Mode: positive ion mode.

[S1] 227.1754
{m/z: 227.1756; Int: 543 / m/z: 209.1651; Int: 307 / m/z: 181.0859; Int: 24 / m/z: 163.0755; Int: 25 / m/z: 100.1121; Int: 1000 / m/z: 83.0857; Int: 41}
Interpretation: Ion formula C12H23N2O2+; adduct and structure open. Retention time: 0.1 min.
Peak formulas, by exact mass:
  83.0857: C6H11+
  100.1121: C6H14N+
  209.1651: C12H21N2O+ (H2O lost)
  227.1756: precursor

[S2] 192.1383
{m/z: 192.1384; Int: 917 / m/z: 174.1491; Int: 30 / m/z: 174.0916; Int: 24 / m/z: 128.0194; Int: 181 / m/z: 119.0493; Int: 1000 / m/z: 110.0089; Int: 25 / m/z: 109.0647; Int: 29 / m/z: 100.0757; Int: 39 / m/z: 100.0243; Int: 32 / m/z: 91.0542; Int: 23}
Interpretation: Ion formula C12H18NO+; adduct and structure open. Retention time: 0.5 min.
Peak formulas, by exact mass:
  119.0493: C8H7O+ (C4H11N lost)
  192.1384: precursor

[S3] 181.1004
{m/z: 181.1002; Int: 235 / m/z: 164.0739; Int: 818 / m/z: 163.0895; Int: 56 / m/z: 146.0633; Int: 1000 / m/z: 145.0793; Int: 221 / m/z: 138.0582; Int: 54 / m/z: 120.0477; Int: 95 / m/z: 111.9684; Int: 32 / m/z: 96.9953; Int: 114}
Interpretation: C6H17N2O2S+; most likely C6H16N2O2S as [M+H]+. No structure assigned. Retention time: 0.5 min.
Peak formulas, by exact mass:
  120.0477: C4H10NOS+ (C2H7NO lost)
  138.0582: C4H12NO2S+ (C2H5N lost)
  145.0793: C6H13N2S+ (2 H2O lost)
  146.0633: C6H12NOS+ (H2O + NH3 lost)
  163.0895: C6H15N2OS+ (H2O lost)
  164.0739: C6H14NO2S+ (NH3 lost)
  181.1002: precursor

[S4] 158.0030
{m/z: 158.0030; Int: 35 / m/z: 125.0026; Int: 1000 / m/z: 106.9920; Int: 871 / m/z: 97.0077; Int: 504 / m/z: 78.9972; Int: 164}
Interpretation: Not annotated. Retention time: 0.6 min.

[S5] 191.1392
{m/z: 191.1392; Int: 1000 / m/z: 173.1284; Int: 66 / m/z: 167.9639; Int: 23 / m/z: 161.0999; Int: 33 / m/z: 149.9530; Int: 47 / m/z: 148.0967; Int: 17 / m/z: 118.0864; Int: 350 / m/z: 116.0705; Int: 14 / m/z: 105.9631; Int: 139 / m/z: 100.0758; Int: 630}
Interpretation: C8H19N2O3+; most likely C8H18N2O3 as [M+H]+. No structure assigned. Retention time: 0.6 min.
Peak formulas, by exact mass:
  100.0758: C5H10NO+ (C3H9NO2 lost)
  118.0864: C5H12NO2+ (C3H7NO lost)
  173.1284: C8H17N2O2+ (H2O lost)
  191.1392: precursor

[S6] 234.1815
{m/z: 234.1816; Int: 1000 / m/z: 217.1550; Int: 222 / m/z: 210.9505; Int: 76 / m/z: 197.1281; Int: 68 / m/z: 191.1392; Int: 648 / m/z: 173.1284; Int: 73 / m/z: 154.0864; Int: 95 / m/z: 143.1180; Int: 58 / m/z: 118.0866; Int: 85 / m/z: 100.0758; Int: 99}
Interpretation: Ion formula C10H24N3O3+; adduct and structure open. Retention time: 0.6 min.
Peak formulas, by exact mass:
  100.0758: C5H10NO+
  118.0866: C5H12NO2+
  143.1180: C7H15N2O+ (C3H9NO2 lost)
  173.1284: C8H17N2O2+ (C2H7NO lost)
  191.1392: C8H19N2O3+ (C2H5N lost)
  217.1550: C10H21N2O3+ (NH3 lost)
  234.1816: precursor

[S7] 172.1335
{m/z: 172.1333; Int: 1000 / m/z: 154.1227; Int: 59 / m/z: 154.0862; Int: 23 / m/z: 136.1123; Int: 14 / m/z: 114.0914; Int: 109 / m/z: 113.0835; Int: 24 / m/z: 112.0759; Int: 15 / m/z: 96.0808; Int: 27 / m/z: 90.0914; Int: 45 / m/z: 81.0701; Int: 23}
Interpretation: Ion formula C9H18NO2+; adduct and structure open. Retention time: 0.9 min.
Peak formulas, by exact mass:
  81.0701: C6H9+ (C3H9NO2 lost)
  90.0914: C4H12NO+ (C5H6O lost)
  96.0808: C6H10N+ (C3H8O2 lost)
  112.0759: C6H10NO+ (C3H8O lost)
  114.0914: C6H12NO+ (C3H6O lost)
  136.1123: C9H14N+ (2 H2O lost)
  154.1227: C9H16NO+ (H2O lost)
  172.1333: precursor

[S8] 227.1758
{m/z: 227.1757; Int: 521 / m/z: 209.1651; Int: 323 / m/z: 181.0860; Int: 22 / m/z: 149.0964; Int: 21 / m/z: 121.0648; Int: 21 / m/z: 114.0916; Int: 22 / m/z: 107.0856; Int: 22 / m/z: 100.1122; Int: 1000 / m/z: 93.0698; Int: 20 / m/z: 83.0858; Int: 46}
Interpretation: Ion formula C12H23N2O2+; adduct and structure open. Retention time: 0.9 min.
Peak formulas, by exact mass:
  83.0858: C6H11+
  100.1122: C6H14N+
  209.1651: C12H21N2O+ (H2O lost)
  227.1757: precursor

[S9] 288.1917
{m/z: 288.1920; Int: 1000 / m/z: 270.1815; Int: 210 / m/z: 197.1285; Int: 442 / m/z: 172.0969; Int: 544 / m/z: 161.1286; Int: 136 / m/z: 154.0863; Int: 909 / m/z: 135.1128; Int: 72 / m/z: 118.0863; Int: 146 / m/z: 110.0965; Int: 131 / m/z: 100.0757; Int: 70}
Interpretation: Ion formula C13H26N3O4+; adduct and structure open. Retention time: 0.9 min.
Peak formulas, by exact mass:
  100.0757: C5H10NO+
  110.0965: C7H12N+
  118.0863: C5H12NO2+
  135.1128: C5H15N2O2+
  154.0863: C8H12NO2+
  161.1286: C7H17N2O2+
  172.0969: C8H14NO3+
  197.1285: C10H17N2O2+ (C3H9NO2 lost)
  270.1815: C13H24N3O3+ (H2O lost)
  288.1920: precursor

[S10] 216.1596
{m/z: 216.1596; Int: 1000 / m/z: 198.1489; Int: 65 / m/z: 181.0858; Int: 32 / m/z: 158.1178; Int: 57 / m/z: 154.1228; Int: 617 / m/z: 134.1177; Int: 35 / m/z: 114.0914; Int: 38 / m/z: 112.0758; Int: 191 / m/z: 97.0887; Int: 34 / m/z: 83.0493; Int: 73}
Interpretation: Ion formula C11H22NO3+; adduct and structure open. Retention time: 1.0 min.
Peak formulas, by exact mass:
  83.0493: C5H7O+
  112.0758: C6H10NO+
  114.0914: C6H12NO+
  134.1177: C6H16NO2+ (C5H6O lost)
  154.1228: C9H16NO+ (C2H6O2 lost)
  158.1178: C8H16NO2+ (C3H6O lost)
  198.1489: C11H20NO2+ (H2O lost)
  216.1596: precursor

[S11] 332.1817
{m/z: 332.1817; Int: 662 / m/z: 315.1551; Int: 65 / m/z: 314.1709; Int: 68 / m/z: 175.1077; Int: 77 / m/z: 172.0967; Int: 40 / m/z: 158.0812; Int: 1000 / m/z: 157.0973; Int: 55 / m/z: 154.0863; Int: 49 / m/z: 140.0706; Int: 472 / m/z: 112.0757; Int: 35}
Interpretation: Ion formula C14H26N3O6+; adduct and structure open. Retention time: 1.0 min.
Peak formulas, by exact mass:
  140.0706: C7H10NO2+
  154.0863: C8H12NO2+
  157.0973: C7H13N2O2+
  158.0812: C7H12NO3+
  172.0967: C8H14NO3+
  175.1077: C7H15N2O3+
  314.1709: C14H24N3O5+ (H2O lost)
  315.1551: C14H23N2O6+ (NH3 lost)
  332.1817: precursor

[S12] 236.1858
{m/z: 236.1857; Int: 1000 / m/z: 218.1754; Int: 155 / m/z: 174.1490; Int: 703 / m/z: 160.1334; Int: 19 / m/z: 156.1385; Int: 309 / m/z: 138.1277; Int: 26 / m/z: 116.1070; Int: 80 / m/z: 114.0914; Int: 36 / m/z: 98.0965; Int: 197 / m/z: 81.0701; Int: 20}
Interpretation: C11H26NO4+; most likely C11H25NO4 as [M+H]+. No structure assigned. Retention time: 1.0 min.
Peak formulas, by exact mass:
  98.0965: C6H12N+
  114.0914: C6H12NO+
  116.1070: C6H14NO+
  156.1385: C9H18NO+ (C2H8O3 lost)
  174.1490: C9H20NO2+ (C2H6O2 lost)
  218.1754: C11H24NO3+ (H2O lost)
  236.1857: precursor
Possible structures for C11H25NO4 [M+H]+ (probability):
  CC(O)CN(CC(C)O)CC(C)OCCO, p=0.38
  something else, p=0.62

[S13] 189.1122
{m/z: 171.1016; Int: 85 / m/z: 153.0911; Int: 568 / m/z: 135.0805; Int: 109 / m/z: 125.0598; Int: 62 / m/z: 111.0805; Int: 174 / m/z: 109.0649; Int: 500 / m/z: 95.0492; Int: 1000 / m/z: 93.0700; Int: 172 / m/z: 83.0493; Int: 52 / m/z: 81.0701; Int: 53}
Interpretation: C9H17O4+; most likely C9H16O4 as [M+H]+. No structure assigned. Retention time: 1.1 min.
Peak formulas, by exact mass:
  81.0701: C6H9+
  83.0493: C5H7O+
  93.0700: C7H9+ (C2H8O4 lost)
  95.0492: C6H7O+ (C3H10O3 lost)
  109.0649: C7H9O+ (C2H8O3 lost)
  111.0805: C7H11O+ (C2H6O3 lost)
  125.0598: C7H9O2+ (C2H8O2 lost)
  153.0911: C9H13O2+ (2 H2O lost)
  171.1016: C9H15O3+ (H2O lost)

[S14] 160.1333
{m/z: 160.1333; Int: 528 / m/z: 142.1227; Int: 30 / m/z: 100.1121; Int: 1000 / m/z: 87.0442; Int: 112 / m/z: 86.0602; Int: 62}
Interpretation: Ion formula C8H18NO2+; adduct and structure open. Retention time: 1.1 min.
Peak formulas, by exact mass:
  86.0602: C4H8NO+ (C4H10O lost)
  87.0442: C4H7O2+ (C4H11N lost)
  100.1121: C6H14N+ (C2H4O2 lost)
  160.1333: precursor

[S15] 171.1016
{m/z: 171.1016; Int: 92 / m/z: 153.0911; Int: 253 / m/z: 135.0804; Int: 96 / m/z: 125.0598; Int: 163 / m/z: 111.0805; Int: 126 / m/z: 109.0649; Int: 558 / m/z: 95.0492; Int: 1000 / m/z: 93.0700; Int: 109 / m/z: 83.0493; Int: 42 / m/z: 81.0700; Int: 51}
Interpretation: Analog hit: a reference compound | CC=CC(CC(=O)O)CC(=O)O | [M+H]+ | delta -1.9793 | +CH2 -O. 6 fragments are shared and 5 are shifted. That gives C9H14O3 ([M+H]+). The formula is firmer than the structure. Retention time: 1.1 min.
Peak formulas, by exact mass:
  81.0700: C6H9+ (C3H6O3 lost)
  83.0493: C5H7O+ (C4H8O2 lost)
  93.0700: C7H9+ (C2H6O3 lost)
  95.0492: C6H7O+ (C3H8O2 lost)
  109.0649: C7H9O+ (C2H6O2 lost)
  111.0805: C7H11O+ (C2H4O2 lost)
  153.0911: C9H13O2+ (H2O lost)
  171.1016: precursor

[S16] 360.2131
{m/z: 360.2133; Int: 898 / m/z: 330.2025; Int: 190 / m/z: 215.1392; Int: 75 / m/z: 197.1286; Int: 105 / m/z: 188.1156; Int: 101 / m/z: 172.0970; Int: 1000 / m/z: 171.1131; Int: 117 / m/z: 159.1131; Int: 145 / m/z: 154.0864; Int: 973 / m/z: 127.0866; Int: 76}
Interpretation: Ion formula probably C16H30N3O6+. Retention time: 1.1 min.
Peak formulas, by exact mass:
  127.0866: C6H11N2O+
  154.0864: C8H12NO2+
  159.1131: C7H15N2O2+
  171.1131: C8H15N2O2+
  172.0970: C8H14NO3+
  197.1286: C10H17N2O2+
  215.1392: C10H19N2O3+
  330.2025: C15H28N3O5+ (CH2O lost)
  360.2133: precursor

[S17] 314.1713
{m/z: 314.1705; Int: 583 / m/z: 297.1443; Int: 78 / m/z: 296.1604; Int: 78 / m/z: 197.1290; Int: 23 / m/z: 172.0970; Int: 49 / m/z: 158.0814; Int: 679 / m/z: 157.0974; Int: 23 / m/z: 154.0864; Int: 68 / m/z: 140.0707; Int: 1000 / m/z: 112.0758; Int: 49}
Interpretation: Ion formula C14H24N3O5+; adduct and structure open. Retention time: 1.1 min.
Peak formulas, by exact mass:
  112.0758: C6H10NO+
  140.0707: C7H10NO2+
  154.0864: C8H12NO2+
  158.0814: C7H12NO3+
  172.0970: C8H14NO3+
  296.1604: C14H22N3O4+ (H2O lost)
  297.1443: C14H21N2O5+ (NH3 lost)
  314.1705: precursor

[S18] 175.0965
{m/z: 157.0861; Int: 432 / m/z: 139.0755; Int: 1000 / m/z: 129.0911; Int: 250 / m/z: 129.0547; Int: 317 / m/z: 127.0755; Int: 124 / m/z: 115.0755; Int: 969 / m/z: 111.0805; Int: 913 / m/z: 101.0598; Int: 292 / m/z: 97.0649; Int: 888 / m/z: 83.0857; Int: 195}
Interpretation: C8H15O4+; most likely C8H14O4 as [M+H]+. No structure assigned. Retention time: 1.2 min.
Peak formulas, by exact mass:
  83.0857: C6H11+ (C2H4O4 lost)
  97.0649: C6H9O+ (C2H6O3 lost)
  101.0598: C5H9O2+ (C3H6O2 lost)
  111.0805: C7H11O+ (CH2O2 + H2O lost)
  115.0755: C6H11O2+ (C2H4O2 lost)
  127.0755: C7H11O2+ (CH4O2 lost)
  129.0547: C6H9O3+ (C2H6O lost)
  129.0911: C7H13O2+ (CH2O2 lost)
  139.0755: C8H11O2+ (2 H2O lost)
  157.0861: C8H13O3+ (H2O lost)

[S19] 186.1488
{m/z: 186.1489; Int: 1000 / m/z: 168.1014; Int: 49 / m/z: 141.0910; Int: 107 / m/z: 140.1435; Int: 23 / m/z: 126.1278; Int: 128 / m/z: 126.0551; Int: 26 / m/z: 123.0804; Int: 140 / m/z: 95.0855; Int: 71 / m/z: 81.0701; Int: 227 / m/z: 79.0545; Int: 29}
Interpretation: Ion formula C10H20NO2+; adduct and structure open. Retention time: 1.2 min.
Peak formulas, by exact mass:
  79.0545: C6H7+
  81.0701: C6H9+
  95.0855: C7H11+ (C3H9NO2 lost)
  126.1278: C8H16N+ (C2H4O2 lost)
  140.1435: C9H18N+ (CH2O2 lost)
  141.0910: C8H13O2+ (C2H7N lost)
  186.1489: precursor

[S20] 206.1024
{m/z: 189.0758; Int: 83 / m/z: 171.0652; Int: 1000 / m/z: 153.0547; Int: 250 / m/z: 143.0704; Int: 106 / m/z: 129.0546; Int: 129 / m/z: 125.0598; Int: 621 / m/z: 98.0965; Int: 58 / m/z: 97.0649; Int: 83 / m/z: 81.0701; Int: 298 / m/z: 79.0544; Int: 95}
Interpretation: C8H16NO5+; most likely C8H12O5 as [M+NH4]+. No structure assigned. Retention time: 1.2 min.
Peak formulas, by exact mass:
  79.0544: C6H7+
  81.0701: C6H9+
  97.0649: C6H9O+
  125.0598: C7H9O2+ (CH7NO3 lost)
  129.0546: C6H9O3+ (C2H7NO2 lost)
  143.0704: C7H11O3+ (CH5NO2 lost)
  153.0547: C8H9O3+ (2 H2O + NH3 lost)
  171.0652: C8H11O4+ (H2O + NH3 lost)
  189.0758: C8H13O5+ (NH3 lost)

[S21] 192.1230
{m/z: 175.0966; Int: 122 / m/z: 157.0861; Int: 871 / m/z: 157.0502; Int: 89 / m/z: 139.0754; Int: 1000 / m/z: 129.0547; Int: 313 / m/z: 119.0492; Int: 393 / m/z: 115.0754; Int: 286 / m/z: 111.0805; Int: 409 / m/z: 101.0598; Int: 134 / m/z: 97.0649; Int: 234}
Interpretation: Ion formula C8H18NO4+; adduct and structure open. Retention time: 1.2 min.
Peak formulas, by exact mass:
  97.0649: C6H9O+ (C2H9NO3 lost)
  101.0598: C5H9O2+ (C3H9NO2 lost)
  111.0805: C7H11O+ (CH7NO3 lost)
  115.0754: C6H11O2+ (C2H7NO2 lost)
  129.0547: C6H9O3+ (C2H9NO lost)
  139.0754: C8H11O2+ (2 H2O + NH3 lost)
  157.0861: C8H13O3+ (H2O + NH3 lost)
  175.0966: C8H15O4+ (NH3 lost)

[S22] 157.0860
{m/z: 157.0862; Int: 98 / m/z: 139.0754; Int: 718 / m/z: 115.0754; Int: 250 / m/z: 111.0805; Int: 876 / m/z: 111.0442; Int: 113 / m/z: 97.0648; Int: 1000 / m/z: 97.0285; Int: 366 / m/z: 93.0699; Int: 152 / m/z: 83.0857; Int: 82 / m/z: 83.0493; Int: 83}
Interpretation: Ion formula C8H13O3+; adduct and structure open. Possibly an in-source product of S18. Retention time: 1.2 min.
Peak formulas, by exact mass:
  83.0493: C5H7O+ (C3H6O2 lost)
  83.0857: C6H11+ (C2H2O3 lost)
  93.0699: C7H9+ (CH2O2 + H2O lost)
  97.0285: C5H5O2+ (C3H8O lost)
  97.0648: C6H9O+ (C2H4O2 lost)
  111.0442: C6H7O2+ (C2H6O lost)
  111.0805: C7H11O+ (CH2O2 lost)
  115.0754: C6H11O2+ (C2H2O lost)
  139.0754: C8H11O2+ (H2O lost)
  157.0862: precursor

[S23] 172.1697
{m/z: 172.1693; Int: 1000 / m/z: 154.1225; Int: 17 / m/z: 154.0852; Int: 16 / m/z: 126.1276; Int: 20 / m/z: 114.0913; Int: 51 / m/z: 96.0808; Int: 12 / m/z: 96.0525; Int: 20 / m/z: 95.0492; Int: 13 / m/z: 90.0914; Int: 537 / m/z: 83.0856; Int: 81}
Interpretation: C10H22NO+; most likely C10H21NO as [M+H]+. No structure assigned. Retention time: 1.3 min.
Peak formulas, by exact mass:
  83.0856: C6H11+ (C4H11NO lost)
  90.0914: C4H12NO+ (C6H10 lost)
  114.0913: C6H12NO+ (C4H10 lost)
  172.1693: precursor

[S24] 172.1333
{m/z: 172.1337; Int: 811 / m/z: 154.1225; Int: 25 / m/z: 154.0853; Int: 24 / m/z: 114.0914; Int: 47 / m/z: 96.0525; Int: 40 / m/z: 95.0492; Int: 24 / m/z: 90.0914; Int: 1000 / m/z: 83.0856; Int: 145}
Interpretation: Ion formula C9H18NO2+; adduct and structure open. Retention time: 1.4 min.
Peak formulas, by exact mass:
  83.0856: C6H11+ (C3H7NO2 lost)
  90.0914: C4H12NO+ (C5H6O lost)
  114.0914: C6H12NO+ (C3H6O lost)
  172.1337: precursor

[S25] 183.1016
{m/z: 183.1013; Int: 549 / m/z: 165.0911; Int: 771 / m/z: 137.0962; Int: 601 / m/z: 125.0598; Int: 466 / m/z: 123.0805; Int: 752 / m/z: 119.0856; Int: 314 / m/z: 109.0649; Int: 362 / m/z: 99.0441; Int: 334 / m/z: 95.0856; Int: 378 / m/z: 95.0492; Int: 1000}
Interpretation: Ion formula C10H15O3+; adduct and structure open. Retention time: 1.4 min.
Peak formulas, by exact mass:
  95.0492: C6H7O+ (C4H8O2 lost)
  95.0856: C7H11+ (C3H4O3 lost)
  99.0441: C5H7O2+ (C5H8O lost)
  109.0649: C7H9O+ (C3H6O2 lost)
  119.0856: C9H11+ (CH2O2 + H2O lost)
  125.0598: C7H9O2+ (C3H6O lost)
  137.0962: C9H13O+ (CH2O2 lost)
  165.0911: C10H13O2+ (H2O lost)
  183.1013: precursor

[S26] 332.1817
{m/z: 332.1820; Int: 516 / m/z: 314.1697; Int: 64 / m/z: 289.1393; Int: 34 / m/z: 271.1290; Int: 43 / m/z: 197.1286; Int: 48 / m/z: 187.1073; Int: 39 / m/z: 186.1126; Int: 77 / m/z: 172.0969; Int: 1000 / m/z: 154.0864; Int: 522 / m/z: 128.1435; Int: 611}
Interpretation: C14H26N3O6+; most likely C14H25N3O6 as [M+H]+. No structure assigned. Retention time: 1.6 min.
Peak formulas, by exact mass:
  128.1435: C8H18N+
  154.0864: C8H12NO2+
  172.0969: C8H14NO3+
  186.1126: C9H16NO3+
  197.1286: C10H17N2O2+
  271.1290: C12H19N2O5+ (C2H7NO lost)
  332.1820: precursor

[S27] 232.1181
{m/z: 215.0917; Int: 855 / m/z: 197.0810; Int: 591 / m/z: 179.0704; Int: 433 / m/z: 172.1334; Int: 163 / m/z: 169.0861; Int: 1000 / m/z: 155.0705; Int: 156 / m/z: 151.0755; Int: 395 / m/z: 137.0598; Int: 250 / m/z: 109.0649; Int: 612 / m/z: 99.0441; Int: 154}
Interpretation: Ion formula C10H18NO5+; adduct and structure open. Retention time: 1.6 min.
Peak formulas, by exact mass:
  99.0441: C5H7O2+
  109.0649: C7H9O+
  137.0598: C8H9O2+ (C2H9NO3 lost)
  151.0755: C9H11O2+ (CH7NO3 lost)
  155.0705: C8H11O3+ (C2H7NO2 lost)
  169.0861: C9H13O3+ (CH5NO2 lost)
  179.0704: C10H11O3+ (2 H2O + NH3 lost)
  197.0810: C10H13O4+ (H2O + NH3 lost)
  215.0917: C10H15O5+ (NH3 lost)

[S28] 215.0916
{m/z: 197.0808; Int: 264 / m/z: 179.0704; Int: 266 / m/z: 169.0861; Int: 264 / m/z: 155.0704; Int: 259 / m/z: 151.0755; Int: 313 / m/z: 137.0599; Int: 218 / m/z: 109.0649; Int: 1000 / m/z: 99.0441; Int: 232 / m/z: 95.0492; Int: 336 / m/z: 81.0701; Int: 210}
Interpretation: Ion formula C10H15O5+; adduct and structure open. Possibly an in-source product of S27. Retention time: 1.7 min.
Peak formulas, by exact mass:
  81.0701: C6H9+
  95.0492: C6H7O+
  99.0441: C5H7O2+
  109.0649: C7H9O+
  137.0599: C8H9O2+ (C2H6O3 lost)
  151.0755: C9H11O2+ (CH2O2 + H2O lost)
  155.0704: C8H11O3+ (C2H4O2 lost)
  169.0861: C9H13O3+ (CH2O2 lost)
  179.0704: C10H11O3+ (2 H2O lost)
  197.0808: C10H13O4+ (H2O lost)

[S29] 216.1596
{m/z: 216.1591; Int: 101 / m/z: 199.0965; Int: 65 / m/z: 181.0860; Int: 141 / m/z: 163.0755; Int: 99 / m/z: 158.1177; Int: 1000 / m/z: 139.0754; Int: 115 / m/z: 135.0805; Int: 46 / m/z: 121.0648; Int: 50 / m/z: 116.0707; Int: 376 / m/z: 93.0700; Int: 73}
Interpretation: C11H22NO3+; most likely C11H21NO3 as [M+H]+. No structure assigned. Retention time: 1.7 min.
Peak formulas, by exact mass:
  93.0700: C7H9+
  116.0707: C5H10NO2+
  121.0648: C8H9O+ (C3H13NO2 lost)
  139.0754: C8H11O2+ (C3H11NO lost)
  158.1177: C8H16NO2+ (C3H6O lost)
  216.1591: precursor
Possible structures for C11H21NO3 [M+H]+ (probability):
  CC(=O)CC(C)NC(CC(C)C)C(=O)O, p=0.18
  CCC(C)C(NC(C)CC(C)=O)C(=O)O, p=0.04
  something else, p=0.78

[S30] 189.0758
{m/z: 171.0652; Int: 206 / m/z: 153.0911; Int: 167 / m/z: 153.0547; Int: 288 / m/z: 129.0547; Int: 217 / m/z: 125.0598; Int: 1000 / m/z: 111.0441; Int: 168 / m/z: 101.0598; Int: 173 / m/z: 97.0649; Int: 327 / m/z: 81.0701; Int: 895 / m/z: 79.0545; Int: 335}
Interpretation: C8H13O5+; most likely C8H12O5 as [M+H]+. No structure assigned. Retention time: 1.7 min.
Peak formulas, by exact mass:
  79.0545: C6H7+
  81.0701: C6H9+
  97.0649: C6H9O+ (C2H4O4 lost)
  101.0598: C5H9O2+ (C3H4O3 lost)
  111.0441: C6H7O2+ (C2H6O3 lost)
  125.0598: C7H9O2+ (CH2O2 + H2O lost)
  129.0547: C6H9O3+ (C2H4O2 lost)
  153.0547: C8H9O3+ (2 H2O lost)
  171.0652: C8H11O4+ (H2O lost)

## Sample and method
Source given for the study: environmental samples
Instrument: Q Exactive
Study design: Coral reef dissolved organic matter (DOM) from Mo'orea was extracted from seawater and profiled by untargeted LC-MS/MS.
Sample metadata: method: Q Exactive LC-MS/MS, PPL extract; setting: coral reef, Mo'orea; material: seawater DOM (PPL extract)
Title: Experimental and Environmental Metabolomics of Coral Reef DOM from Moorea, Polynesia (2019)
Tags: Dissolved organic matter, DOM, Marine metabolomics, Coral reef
